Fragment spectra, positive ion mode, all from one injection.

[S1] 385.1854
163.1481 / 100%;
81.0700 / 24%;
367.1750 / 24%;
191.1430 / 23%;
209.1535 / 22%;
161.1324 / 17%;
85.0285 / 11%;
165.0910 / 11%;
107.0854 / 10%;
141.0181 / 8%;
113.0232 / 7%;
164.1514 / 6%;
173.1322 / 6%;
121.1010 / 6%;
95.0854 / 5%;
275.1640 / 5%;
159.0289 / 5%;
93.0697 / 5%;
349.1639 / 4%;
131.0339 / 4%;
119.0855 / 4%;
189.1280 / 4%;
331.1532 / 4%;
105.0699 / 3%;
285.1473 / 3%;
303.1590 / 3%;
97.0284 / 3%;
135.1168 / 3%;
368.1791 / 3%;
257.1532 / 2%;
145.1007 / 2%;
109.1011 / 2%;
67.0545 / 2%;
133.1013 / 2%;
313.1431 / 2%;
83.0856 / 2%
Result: Likely formula C19H28O8 ([M+H]+, ion C19H29O8+). RT = 3.5 min.
Assigned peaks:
81.0700: C6H9+
85.0285: C4H5O2+
93.0697: C7H9+
95.0854: C7H11+
107.0854: C8H11+
113.0232: C5H5O3+
119.0855: C9H11+
121.1010: C9H13+
131.0339: C5H7O4+
141.0181: C6H5O4+
159.0289: C6H7O5+
161.1324: C12H17+
163.1481: C12H19+
165.0910: C10H13O2+
173.1322: C13H17+
191.1430: C13H19O+ (loss of C6H10O7)
209.1535: C13H21O2+ (loss of C6H8O6)
275.1640: C17H23O3+ (loss of C2H6O5)
349.1639: C19H25O6+ (loss of 2 H2O)
367.1750: C19H27O7+ (loss of H2O)

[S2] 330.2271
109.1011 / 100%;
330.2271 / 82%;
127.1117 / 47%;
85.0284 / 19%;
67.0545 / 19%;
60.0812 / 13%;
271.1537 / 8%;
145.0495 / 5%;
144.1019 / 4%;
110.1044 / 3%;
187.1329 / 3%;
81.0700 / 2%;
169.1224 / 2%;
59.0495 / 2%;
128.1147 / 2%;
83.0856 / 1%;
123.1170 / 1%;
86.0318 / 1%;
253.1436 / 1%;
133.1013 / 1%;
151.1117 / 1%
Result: Likely formula C17H31NO5 ([M+H]+, ion C17H32NO5+). RT = 3.5 min.
Assigned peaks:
60.0812: C3H10N+
67.0545: C5H7+
85.0284: C4H5O2+
109.1011: C8H13+
127.1117: C8H15O+
145.0495: C6H9O4+ (loss of C11H23NO)
271.1537: C14H23O5+ (loss of C3H9N)
330.2271: C17H32NO5+ precursor

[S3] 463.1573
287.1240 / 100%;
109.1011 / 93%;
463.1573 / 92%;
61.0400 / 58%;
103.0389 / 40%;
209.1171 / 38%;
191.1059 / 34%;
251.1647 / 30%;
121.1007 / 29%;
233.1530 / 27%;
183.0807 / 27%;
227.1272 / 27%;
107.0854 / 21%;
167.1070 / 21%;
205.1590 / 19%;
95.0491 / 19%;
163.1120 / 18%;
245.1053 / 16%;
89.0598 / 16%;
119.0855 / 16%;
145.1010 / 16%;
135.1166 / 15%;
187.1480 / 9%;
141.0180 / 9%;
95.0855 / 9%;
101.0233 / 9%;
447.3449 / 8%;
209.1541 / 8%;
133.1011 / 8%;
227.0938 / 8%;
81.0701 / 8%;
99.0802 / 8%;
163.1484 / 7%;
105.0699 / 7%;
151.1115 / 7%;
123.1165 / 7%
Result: Likely formula C21H28O10 ([M+Na]+, ion C21H28NaO10+). RT = 3.5 min.
Assigned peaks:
81.0701: C6H9+
89.0598: C4H9O2+
95.0491: C6H7O+
95.0855: C7H11+
99.0802: C6H11O+
101.0233: C4H5O3+
103.0389: C4H7O3+
105.0699: C8H9+
107.0854: C8H11+
109.1011: C8H13+
119.0855: C9H11+
121.1007: C9H13+
123.1165: C9H15+
133.1011: C10H13+
135.1166: C10H15+
141.0180: C6H5O4+
145.1010: C11H13+
151.1115: C10H15O+
163.1120: C11H15O+
163.1484: C12H19+
167.1070: C10H15O2+
183.0807: C13H11O+
187.1480: C14H19+
191.1059: C12H15O2+
205.1590: C14H21O+
209.1171: C12H17O3+
209.1541: C13H21O2+
227.1272: C12H19O4+
233.1530: C15H21O2+
251.1647: C15H23O3+
287.1240: C15H20NaO4+ (loss of C6H8O6)
463.1573: C21H28NaO10+ precursor

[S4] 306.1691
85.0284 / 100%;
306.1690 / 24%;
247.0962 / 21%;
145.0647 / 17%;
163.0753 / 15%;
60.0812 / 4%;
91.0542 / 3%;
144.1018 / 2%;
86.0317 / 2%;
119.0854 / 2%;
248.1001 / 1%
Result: Ion formula C17H24NO4+; adduct and structure open. RT = 3.5 min.
Assigned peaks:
60.0812: C3H10N+
85.0284: C4H5O2+
145.0647: C10H9O+ (loss of C7H15NO3)
163.0753: C10H11O2+ (loss of C7H13NO2)
247.0962: C14H15O4+ (loss of C3H9N)
306.1690: C17H24NO4+ precursor

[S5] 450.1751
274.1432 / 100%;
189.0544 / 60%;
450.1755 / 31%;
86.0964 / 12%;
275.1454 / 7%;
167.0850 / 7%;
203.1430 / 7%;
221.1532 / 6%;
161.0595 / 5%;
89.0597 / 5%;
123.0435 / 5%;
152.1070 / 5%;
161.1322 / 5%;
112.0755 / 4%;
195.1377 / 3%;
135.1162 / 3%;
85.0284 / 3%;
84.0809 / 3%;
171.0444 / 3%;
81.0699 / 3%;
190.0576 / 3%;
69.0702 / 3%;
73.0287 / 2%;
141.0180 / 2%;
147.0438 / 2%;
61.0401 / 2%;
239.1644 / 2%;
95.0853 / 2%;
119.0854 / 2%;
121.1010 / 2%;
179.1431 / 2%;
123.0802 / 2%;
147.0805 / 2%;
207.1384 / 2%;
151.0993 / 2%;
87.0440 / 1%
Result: Likely formula C22H27NO9 ([M+H]+, ion C22H28NO9+). RT = 3.5 min.
Candidates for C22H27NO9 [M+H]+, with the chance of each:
O=C(O)C1OC(Oc2cc(C=CC=CC(=O)N3CCCCC3)ccc2O)C(O)C(O)C1O, p=0.19
O=C(O)C1OC(Oc2ccc(C=CC=CC(=O)N3CCCCC3)cc2O)C(O)C(O)C1O (in silico), p=0.07
none of these, p=0.74
Assigned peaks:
86.0964: C5H12N+
89.0597: C4H9O2+
123.0435: C7H7O2+
152.1070: C9H14NO+
161.0595: C10H9O2+
161.1322: C12H17+
167.0850: C13H11+
189.0544: C11H9O3+
203.1430: C14H19O+
221.1532: C14H21O2+
274.1432: C16H20NO3+ (loss of C6H8O6)
450.1755: C22H28NO9+ precursor

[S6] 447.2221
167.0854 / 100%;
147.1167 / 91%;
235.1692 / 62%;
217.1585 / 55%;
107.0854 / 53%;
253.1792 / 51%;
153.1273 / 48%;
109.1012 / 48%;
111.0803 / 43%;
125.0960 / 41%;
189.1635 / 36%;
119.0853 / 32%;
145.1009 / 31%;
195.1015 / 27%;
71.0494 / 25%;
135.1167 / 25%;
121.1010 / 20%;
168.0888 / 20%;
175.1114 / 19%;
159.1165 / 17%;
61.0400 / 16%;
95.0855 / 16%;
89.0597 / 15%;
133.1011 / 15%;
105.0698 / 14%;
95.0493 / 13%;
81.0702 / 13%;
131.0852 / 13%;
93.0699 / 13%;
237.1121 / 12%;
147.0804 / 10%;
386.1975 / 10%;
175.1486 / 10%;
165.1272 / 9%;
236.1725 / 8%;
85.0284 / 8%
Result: Ion formula C21H35O10+; adduct and structure open. RT = 3.6 min.
Assigned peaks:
71.0494: C4H7O+
81.0702: C6H9+
85.0284: C4H5O2+
89.0597: C4H9O2+
93.0699: C7H9+
95.0493: C6H7O+
95.0855: C7H11+
105.0698: C8H9+
107.0854: C8H11+
109.1012: C8H13+
111.0803: C7H11O+
119.0853: C9H11+
121.1010: C9H13+
125.0960: C8H13O+
131.0852: C10H11+
133.1011: C10H13+
135.1167: C10H15+
145.1009: C11H13+
147.0804: C10H11O+
147.1167: C11H15+
153.1273: C10H17O+
159.1165: C12H15+
165.1272: C11H17O+
167.0854: C13H11+
175.1114: C12H15O+
175.1486: C13H19+
189.1635: C14H21+
195.1015: C11H15O3+
217.1585: C15H21O+
235.1692: C15H23O2+
237.1121: C13H17O4+
253.1792: C15H25O3+ (loss of C6H10O7)

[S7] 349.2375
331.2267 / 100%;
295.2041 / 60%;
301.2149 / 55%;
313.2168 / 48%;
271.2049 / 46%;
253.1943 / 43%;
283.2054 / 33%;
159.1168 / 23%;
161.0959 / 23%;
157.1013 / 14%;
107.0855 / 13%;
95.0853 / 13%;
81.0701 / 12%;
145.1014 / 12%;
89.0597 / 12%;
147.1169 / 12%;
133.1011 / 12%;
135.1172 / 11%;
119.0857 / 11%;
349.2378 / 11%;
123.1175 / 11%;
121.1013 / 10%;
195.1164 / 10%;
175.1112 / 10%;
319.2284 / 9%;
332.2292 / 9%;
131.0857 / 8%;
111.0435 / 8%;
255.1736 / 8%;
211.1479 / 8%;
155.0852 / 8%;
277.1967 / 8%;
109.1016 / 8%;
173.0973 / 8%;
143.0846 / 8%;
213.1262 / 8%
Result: Ion formula C21H33O4+; adduct and structure open. RT = 3.6 min.
Assigned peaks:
81.0701: C6H9+
95.0853: C7H11+
107.0855: C8H11+
109.1016: C8H13+
111.0435: C6H7O2+
119.0857: C9H11+
121.1013: C9H13+
123.1175: C9H15+
131.0857: C10H11+
133.1011: C10H13+
135.1172: C10H15+
143.0846: C11H11+
145.1014: C11H13+
147.1169: C11H15+
155.0852: C12H11+ (loss of C9H22O4)
157.1013: C12H13+ (loss of C9H20O4)
159.1168: C12H15+ (loss of C9H18O4)
161.0959: C11H13O+ (loss of C10H20O3)
175.1112: C12H15O+ (loss of C9H18O3)
253.1943: C19H25+ (loss of C2H8O4)
255.1736: C18H23O+ (loss of C3H10O3)
271.2049: C19H27O+ (loss of C2H6O3)
283.2054: C20H27O+ (loss of CH6O3)
295.2041: C21H27O+ (loss of 3 H2O)
301.2149: C20H29O2+ (loss of CH4O2)
313.2168: C21H29O2+ (loss of 2 H2O)
331.2267: C21H31O3+ (loss of H2O)
349.2378: C21H33O4+ precursor

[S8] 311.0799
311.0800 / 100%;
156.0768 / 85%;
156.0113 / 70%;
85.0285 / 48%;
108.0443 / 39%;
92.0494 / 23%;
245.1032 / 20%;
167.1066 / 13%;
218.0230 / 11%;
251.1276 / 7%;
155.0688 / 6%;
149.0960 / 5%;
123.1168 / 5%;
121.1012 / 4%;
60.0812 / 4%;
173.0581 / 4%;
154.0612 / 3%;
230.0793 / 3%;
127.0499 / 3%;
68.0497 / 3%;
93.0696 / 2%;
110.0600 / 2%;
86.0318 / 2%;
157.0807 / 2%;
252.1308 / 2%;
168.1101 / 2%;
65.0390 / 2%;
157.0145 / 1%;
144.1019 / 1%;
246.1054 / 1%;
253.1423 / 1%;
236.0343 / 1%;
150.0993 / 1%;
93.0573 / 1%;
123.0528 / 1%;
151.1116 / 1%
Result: [M+H]+ of C12H14N4O4S. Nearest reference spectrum Sulfadimethoxine, COc1cc(NS(=O)(=O)c2ccc(N)cc2)nc(OC)n1; the fit is partial, so an isomer is as likely. Ambiguous: Sulfadoxine (COc1ncnc(NS(=O)(=O)c2ccc(N)cc2)c1OC) fits too. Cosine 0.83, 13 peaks. RT = 3.6 min.
Assigned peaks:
65.0390: C5H5+
92.0494: C6H6N+
108.0443: C6H6NO+
110.0600: C6H8NO+
127.0499: C5H7N2O2+ (loss of C7H8N2O2S)
154.0612: C6H8N3O2+ (loss of C6H7NO2S)
156.0113: C6H6NO2S+ (loss of C6H9N3O2)
156.0768: C6H10N3O2+ (loss of C6H5NO2S)
218.0230: C6H8N3O4S+ (loss of C6H7N)
245.1032: C12H13N4O2+ (loss of H2O2S)
311.0800: C12H15N4O4S+ precursor

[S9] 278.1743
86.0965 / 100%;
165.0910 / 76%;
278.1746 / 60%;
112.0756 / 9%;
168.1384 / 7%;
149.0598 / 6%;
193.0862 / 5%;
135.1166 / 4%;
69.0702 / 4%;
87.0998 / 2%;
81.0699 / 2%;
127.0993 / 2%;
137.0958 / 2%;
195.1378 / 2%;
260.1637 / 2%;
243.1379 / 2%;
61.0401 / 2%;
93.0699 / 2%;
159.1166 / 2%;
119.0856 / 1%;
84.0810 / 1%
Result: Likely formula C16H23NO3 ([M+H]+, ion C16H24NO3+). RT = 3.6 min.
Assigned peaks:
86.0965: C5H12N+ (loss of C11H12O3)
112.0756: C6H10NO+ (loss of C10H14O2)
135.1166: C10H15+ (loss of C6H9NO3)
149.0598: C9H9O2+ (loss of C7H15NO)
165.0910: C10H13O2+ (loss of C6H11NO)
168.1384: C10H18NO+ (loss of C6H6O2)
193.0862: C11H13O3+ (loss of C5H11N)
278.1746: C16H24NO3+ precursor

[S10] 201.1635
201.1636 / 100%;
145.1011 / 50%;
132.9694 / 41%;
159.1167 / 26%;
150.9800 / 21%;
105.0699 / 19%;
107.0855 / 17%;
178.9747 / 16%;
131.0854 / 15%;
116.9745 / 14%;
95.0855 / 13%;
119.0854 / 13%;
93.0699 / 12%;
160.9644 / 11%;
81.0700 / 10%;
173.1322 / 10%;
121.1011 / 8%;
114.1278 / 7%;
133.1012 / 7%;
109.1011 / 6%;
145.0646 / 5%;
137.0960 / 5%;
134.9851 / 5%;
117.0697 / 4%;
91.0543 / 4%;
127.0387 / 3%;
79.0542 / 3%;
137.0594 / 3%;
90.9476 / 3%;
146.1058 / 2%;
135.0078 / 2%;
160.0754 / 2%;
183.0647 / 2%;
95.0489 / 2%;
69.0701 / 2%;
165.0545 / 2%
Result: Ion formula C15H21+; adduct and structure open. RT = 3.6 min.
Assigned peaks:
79.0542: C6H7+ (loss of C9H14)
81.0700: C6H9+ (loss of C9H12)
91.0543: C7H7+ (loss of C8H14)
93.0699: C7H9+ (loss of C8H12)
95.0855: C7H11+ (loss of C8H10)
105.0699: C8H9+ (loss of C7H12)
107.0855: C8H11+ (loss of C7H10)
109.1011: C8H13+ (loss of C7H8)
117.0697: C9H9+ (loss of C6H12)
119.0854: C9H11+ (loss of C6H10)
121.1011: C9H13+ (loss of C6H8)
131.0854: C10H11+ (loss of C5H10)
133.1012: C10H13+ (loss of C5H8)
145.1011: C11H13+ (loss of C4H8)
159.1167: C12H15+ (loss of C3H6)
173.1322: C13H17+ (loss of C2H4)
201.1636: C15H21+ precursor

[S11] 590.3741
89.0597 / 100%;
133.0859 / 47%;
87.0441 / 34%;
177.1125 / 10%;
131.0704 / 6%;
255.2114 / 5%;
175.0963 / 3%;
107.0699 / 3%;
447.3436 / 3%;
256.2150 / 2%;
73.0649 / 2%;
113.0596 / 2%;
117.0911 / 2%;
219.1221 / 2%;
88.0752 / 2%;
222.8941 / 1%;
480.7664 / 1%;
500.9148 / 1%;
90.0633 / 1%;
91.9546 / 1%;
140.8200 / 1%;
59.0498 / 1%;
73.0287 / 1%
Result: Likely formula C26H52O13 ([M+NH4]+, ion C26H56NO13+). RT = 3.7 min.
Candidates, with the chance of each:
CC(C)(C)OC(=O)COCCOCCOCCOCCOCCOCCOCCOCCOCCOCCO as [M+NH4]+, p=0.19
NCCOCCOCCOCCOCCOCCOCCOCCOCCOCCOCCOCCOCCO as [M+H]+, p=0.07
CCOCCOCCOCCOCCOCCOCCOCCOCCOCCOCCOCCC(=O)OC as [M+NH4]+, p=0.05
OCCOCCOCCOCCOCCOCCNCCOCCOCCOCCOCCOCCOCCO as [M+H]+, p=0.04
C1COCCOCCOCCOCCOCCOCCOCCOCCOCCOCCOCCOCCO1 as [M+NH4]+, p=0.04
none of these, p=0.61
Assigned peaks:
87.0441: C4H7O2+
89.0597: C4H9O2+
131.0704: C6H11O3+
133.0859: C6H13O3+
177.1125: C8H17O4+
255.2114: C19H27+

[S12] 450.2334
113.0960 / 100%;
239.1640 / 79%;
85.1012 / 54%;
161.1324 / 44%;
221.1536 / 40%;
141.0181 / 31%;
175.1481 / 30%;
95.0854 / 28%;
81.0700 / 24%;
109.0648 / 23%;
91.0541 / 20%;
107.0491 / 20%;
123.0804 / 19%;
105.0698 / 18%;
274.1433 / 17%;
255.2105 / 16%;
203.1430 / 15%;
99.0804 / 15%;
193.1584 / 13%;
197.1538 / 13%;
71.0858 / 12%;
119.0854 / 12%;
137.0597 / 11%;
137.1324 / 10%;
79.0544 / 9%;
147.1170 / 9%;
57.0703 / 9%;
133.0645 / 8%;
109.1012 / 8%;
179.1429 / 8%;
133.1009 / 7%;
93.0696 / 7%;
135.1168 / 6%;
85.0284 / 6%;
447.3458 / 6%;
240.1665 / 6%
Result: Likely formula C20H32O10 ([M+NH4]+, ion C20H36NO10+). RT = 3.7 min.
Assigned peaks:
57.0703: C4H9+
71.0858: C5H11+
79.0544: C6H7+
81.0700: C6H9+
85.0284: C4H5O2+
85.1012: C6H13+
91.0541: C7H7+
93.0696: C7H9+
95.0854: C7H11+
99.0804: C6H11O+
105.0698: C8H9+
107.0491: C7H7O+
109.0648: C7H9O+
109.1012: C8H13+
113.0960: C7H13O+
119.0854: C9H11+
123.0804: C8H11O+
133.0645: C9H9O+
133.1009: C10H13+
135.1168: C10H15+
137.0597: C8H9O2+
137.1324: C10H17+
141.0181: C6H5O4+
147.1170: C11H15+
161.1324: C12H17+
175.1481: C13H19+
179.1429: C12H19O+
193.1584: C13H21O+
197.1538: C12H21O2+
203.1430: C14H19O+
221.1536: C14H21O2+
239.1640: C14H23O3+
255.2105: C19H27+ (loss of CH9NO10)

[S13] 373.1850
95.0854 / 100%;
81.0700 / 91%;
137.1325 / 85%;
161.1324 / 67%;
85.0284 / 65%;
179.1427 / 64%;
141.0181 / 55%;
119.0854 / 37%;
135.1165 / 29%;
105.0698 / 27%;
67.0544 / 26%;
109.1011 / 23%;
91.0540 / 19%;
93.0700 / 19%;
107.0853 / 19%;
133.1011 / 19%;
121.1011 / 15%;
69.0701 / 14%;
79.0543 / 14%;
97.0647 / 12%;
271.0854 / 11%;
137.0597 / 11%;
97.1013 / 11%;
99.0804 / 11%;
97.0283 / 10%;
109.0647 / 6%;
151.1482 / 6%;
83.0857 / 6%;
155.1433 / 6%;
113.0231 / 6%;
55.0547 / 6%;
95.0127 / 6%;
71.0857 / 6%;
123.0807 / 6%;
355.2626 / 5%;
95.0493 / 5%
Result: Ion formula probably C18H29O8+. RT = 3.7 min.
Assigned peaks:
55.0547: C4H7+
67.0544: C5H7+
69.0701: C5H9+
71.0857: C5H11+
79.0543: C6H7+
81.0700: C6H9+
83.0857: C6H11+
85.0284: C4H5O2+
91.0540: C7H7+
93.0700: C7H9+
95.0127: C5H3O2+
95.0493: C6H7O+
95.0854: C7H11+
97.0283: C5H5O2+
97.0647: C6H9O+
97.1013: C7H13+
99.0804: C6H11O+
105.0698: C8H9+
107.0853: C8H11+
109.0647: C7H9O+
109.1011: C8H13+
113.0231: C5H5O3+
119.0854: C9H11+
121.1011: C9H13+
123.0807: C8H11O+
133.1011: C10H13+
135.1165: C10H15+
137.0597: C8H9O2+
137.1325: C10H17+
141.0181: C6H5O4+
151.1482: C11H19+
155.1433: C10H19O+
161.1324: C12H17+
179.1427: C12H19O+ (loss of C6H10O7)

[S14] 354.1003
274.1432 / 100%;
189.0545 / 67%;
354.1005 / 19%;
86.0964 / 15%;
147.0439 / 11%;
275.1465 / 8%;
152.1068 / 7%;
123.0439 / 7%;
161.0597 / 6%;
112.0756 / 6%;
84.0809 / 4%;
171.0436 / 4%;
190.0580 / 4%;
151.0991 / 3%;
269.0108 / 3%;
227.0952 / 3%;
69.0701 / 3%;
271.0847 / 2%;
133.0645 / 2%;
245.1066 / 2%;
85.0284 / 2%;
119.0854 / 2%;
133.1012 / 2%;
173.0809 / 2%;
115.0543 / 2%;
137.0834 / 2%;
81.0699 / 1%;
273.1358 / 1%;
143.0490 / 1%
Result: Likely formula C16H19NO6S ([M+H]+, ion C16H20NO6S+). RT = 3.8 min.
Candidates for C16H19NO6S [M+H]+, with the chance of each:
O=C(C=CC=Cc1ccc(O)c(OS(=O)(=O)O)c1)N1CCCCC1 (in silico), p=0.08
O=C(C=CC=Cc1ccc(OS(=O)(=O)O)c(O)c1)N1CCCCC1 (in silico), p=0.07
none of these, p=0.85
Assigned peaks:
86.0964: C5H12N+
112.0756: C6H10NO+
123.0439: C7H7O2+
147.0439: C9H7O2+
152.1068: C9H14NO+
161.0597: C10H9O2+ (loss of C6H11NO4S)
189.0545: C11H9O3+ (loss of C5H11NO3S)
274.1432: C16H20NO3+ (loss of SO3)
354.1005: C16H20NO6S+ precursor

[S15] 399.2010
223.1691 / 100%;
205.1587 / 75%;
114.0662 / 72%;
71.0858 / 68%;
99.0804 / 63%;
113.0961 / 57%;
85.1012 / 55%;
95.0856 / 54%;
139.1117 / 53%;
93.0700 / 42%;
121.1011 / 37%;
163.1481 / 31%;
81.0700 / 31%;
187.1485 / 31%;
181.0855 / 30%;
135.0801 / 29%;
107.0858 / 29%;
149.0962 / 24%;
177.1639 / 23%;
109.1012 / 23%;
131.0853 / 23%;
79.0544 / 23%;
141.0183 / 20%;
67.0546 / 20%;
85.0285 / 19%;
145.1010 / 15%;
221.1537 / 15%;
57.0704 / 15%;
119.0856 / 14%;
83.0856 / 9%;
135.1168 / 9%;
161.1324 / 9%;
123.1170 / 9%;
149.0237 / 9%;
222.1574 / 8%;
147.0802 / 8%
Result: Ion formula C20H31O8+; adduct and structure open. RT = 3.8 min.
Assigned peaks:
57.0704: C4H9+
67.0546: C5H7+
71.0858: C5H11+
79.0544: C6H7+
81.0700: C6H9+
83.0856: C6H11+
85.0285: C4H5O2+
85.1012: C6H13+
93.0700: C7H9+
95.0856: C7H11+
99.0804: C6H11O+
107.0858: C8H11+
109.1012: C8H13+
113.0961: C7H13O+
119.0856: C9H11+
121.1011: C9H13+
123.1170: C9H15+
131.0853: C10H11+
135.0801: C9H11O+
135.1168: C10H15+
139.1117: C9H15O+
141.0183: C6H5O4+
145.1010: C11H13+
147.0802: C10H11O+
149.0237: C8H5O3+
149.0962: C10H13O+
161.1324: C12H17+
163.1481: C12H19+
177.1639: C13H21+
181.0855: C10H13O3+
187.1485: C14H19+
205.1587: C14H21O+ (loss of C6H10O7)
221.1537: C14H21O2+ (loss of C6H10O6)
223.1691: C14H23O2+ (loss of C6H8O6)

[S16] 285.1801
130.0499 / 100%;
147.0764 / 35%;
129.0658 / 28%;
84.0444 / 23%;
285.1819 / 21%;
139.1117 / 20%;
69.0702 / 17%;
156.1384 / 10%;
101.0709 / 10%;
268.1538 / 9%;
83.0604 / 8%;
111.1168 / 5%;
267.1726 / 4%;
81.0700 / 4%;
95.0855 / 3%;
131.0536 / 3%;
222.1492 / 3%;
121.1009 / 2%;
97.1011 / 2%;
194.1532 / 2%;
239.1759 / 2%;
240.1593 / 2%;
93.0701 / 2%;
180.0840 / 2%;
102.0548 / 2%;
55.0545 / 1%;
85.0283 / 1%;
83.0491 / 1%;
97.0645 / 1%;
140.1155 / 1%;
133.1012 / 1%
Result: Ion formula C14H25N2O4+; adduct and structure open. RT = 3.8 min.
Assigned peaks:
69.0702: C5H9+
83.0604: C4H7N2+
84.0444: C4H6NO+
101.0709: C4H9N2O+ (loss of C10H16O3)
111.1168: C8H15+ (loss of C6H10N2O4)
129.0658: C5H9N2O2+ (loss of C9H16O2)
130.0499: C5H8NO3+ (loss of C9H17NO)
139.1117: C9H15O+ (loss of C5H10N2O3)
147.0764: C5H11N2O3+ (loss of C9H14O)
156.1384: C9H18NO+ (loss of C5H7NO3)
268.1538: C14H22NO4+ (loss of NH3)
285.1819: C14H25N2O4+ precursor

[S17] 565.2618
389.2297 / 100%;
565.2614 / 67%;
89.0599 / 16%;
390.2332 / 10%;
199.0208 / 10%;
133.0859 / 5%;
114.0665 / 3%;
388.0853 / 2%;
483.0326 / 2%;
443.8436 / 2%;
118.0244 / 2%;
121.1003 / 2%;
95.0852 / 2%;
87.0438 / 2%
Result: Likely formula C27H42O11 ([M+Na]+, ion C27H42NaO11+). RT = 3.8 min.
Candidates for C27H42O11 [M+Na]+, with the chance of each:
Cortolone-3-glucuronide, CC12CC(OC3OC(C(=O)O)C(O)C(O)C3O)CCC1CCC1C2C(=O)CC2(C)C1CCC2(O)C(O)CO, p=0.21
CC12CCC(O)CC1CCC1C2C(O)CC2(C)C1CCC2(O)C(=O)COC1OC(C(=O)O)C(O)C(O)C1O, p=0.11
CC12CCC(OC3OC(C(=O)O)C(O)C(O)C3O)CC1CCC1C2C(O)CC2(C)C1CCC2(O)C(=O)CO, p=0.08
CC12CC(=O)C(OC3OC(C(=O)O)C(O)C(O)C3O)CC1CCC1C2C(O)CC2(C)C1CCC2(O)CCO, p=0.05
none of these, p=0.55
Assigned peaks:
89.0599: C4H9O2+
133.0859: C6H13O3+
199.0208: C6H8NaO6+
389.2297: C21H34NaO5+ (loss of C6H8O6)
565.2614: C27H42NaO11+ precursor

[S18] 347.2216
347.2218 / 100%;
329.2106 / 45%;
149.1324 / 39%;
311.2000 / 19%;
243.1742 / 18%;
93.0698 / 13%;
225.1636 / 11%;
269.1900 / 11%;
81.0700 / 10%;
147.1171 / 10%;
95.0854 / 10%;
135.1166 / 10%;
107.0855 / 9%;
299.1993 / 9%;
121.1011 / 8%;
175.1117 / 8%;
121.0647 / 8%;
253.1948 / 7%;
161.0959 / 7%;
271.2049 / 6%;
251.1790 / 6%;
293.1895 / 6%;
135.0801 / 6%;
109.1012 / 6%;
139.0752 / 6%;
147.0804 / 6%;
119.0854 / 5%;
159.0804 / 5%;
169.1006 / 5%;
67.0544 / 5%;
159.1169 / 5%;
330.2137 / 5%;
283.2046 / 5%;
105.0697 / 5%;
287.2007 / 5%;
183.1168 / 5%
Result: Ion formula C21H31O4+; adduct and structure open. Likely class: Steroids and steroid derivatives. RT = 3.8 min.
Assigned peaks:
67.0544: C5H7+
81.0700: C6H9+
93.0698: C7H9+
95.0854: C7H11+
105.0697: C8H9+
107.0855: C8H11+
109.1012: C8H13+
119.0854: C9H11+
121.0647: C8H9O+
121.1011: C9H13+
135.0801: C9H11O+
135.1166: C10H15+
139.0752: C8H11O2+
147.0804: C10H11O+
147.1171: C11H15+
149.1324: C11H17+ (loss of C10H14O4)
159.0804: C11H11O+ (loss of C10H20O3)
159.1169: C12H15+ (loss of C9H16O4)
161.0959: C11H13O+ (loss of C10H18O3)
169.1006: C13H13+ (loss of C8H18O4)
175.1117: C12H15O+ (loss of C9H16O3)
183.1168: C14H15+ (loss of C7H16O4)
225.1636: C17H21+ (loss of C4H10O4)
243.1742: C17H23O+ (loss of C4H8O3)
251.1790: C19H23+ (loss of C2H8O4)
253.1948: C19H25+ (loss of C2H6O4)
269.1900: C19H25O+ (loss of C2H6O3)
271.2049: C19H27O+ (loss of C2H4O3)
283.2046: C20H27O+ (loss of CH2O2 + H2O)
287.2007: C19H27O2+ (loss of C2H4O2)
293.1895: C21H25O+ (loss of 3 H2O)
299.1993: C20H27O2+ (loss of CH4O2)
311.2000: C21H27O2+ (loss of 2 H2O)
329.2106: C21H29O3+ (loss of H2O)
347.2218: C21H31O4+ precursor

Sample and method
Organism or sample type: Homo sapiens
Mass spectrometer: Q Exactive
Material: urine
Method: C18 RP-UHPLC, positive mode, Q Exactive
Study: IIN - Seed Urine Data
Repository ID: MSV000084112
